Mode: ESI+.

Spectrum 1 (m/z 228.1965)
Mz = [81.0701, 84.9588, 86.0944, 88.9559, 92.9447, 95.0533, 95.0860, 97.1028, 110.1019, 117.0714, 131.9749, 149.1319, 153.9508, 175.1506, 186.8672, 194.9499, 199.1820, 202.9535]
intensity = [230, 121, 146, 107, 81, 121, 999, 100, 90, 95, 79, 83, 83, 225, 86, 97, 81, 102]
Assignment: The ion is C13H26NO2+. Eluted at 4.5 min.
Peak formulas, by exact mass: 149.1319 C11H17+ (loss of C2H9NO2); 95.0860 C7H11+; 81.0701 C6H9+

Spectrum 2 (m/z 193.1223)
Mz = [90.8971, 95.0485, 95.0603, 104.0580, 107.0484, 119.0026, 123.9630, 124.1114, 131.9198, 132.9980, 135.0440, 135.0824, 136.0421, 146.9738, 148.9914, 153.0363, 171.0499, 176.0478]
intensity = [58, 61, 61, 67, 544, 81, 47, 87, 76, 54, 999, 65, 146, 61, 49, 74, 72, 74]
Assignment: The ion is C12H17O2+. Eluted at 3.9 min.
Peak formulas, by exact mass: 135.0440 C8H7O2+ (loss of C4H10); 107.0484 C7H7O+ (loss of C5H10O); 95.0485 C6H7O+ (loss of C6H10O)

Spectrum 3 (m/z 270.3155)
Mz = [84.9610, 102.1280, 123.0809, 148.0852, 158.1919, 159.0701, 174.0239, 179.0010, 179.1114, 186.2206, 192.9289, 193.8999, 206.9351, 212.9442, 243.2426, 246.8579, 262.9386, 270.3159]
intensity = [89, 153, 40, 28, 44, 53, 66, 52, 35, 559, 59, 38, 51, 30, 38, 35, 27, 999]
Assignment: The ion is C18H40N+. Class: Organonitrogen compounds. Eluted at 5.2 min.
Peak formulas, by exact mass: 270.3159 C18H40N+ (precursor); 186.2206 C12H28N+ (loss of C6H12); 102.1280 C6H16N+

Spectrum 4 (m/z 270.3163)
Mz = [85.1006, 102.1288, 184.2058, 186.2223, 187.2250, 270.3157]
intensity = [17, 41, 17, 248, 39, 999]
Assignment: The ion is C18H40N+. Eluted at 5.4 min.
Peak formulas, by exact mass: 270.3157 C18H40N+ (precursor); 186.2223 C12H28N+ (loss of C6H12); 184.2058 C12H26N+ (loss of C6H14); 85.1006 C6H13+

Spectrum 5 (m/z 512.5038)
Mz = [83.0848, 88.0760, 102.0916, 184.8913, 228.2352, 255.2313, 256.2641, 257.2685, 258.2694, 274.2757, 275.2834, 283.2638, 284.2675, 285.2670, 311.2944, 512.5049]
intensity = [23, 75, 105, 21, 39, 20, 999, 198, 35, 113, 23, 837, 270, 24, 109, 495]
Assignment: The ion is C32H66NO3+. Eluted at 6.7 min.
Peak formulas, by exact mass: 512.5049 C32H66NO3+ (precursor); 311.2944 C20H39O2+; 283.2638 C18H35O2+; 256.2641 C16H34NO+; 102.0916 C5H12NO+; 88.0760 C4H10NO+

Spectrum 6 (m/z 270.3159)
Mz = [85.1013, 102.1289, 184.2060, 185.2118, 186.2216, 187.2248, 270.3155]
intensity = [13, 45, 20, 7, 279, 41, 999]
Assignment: The ion is C18H40N+. Eluted at 5.4 min.
Peak formulas, by exact mass: 270.3155 C18H40N+ (precursor); 186.2216 C12H28N+ (loss of C6H12); 184.2060 C12H26N+ (loss of C6H14); 85.1013 C6H13+

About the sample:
Instrument: maXis
Method: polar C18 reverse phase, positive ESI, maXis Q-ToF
Run type: blank
Title: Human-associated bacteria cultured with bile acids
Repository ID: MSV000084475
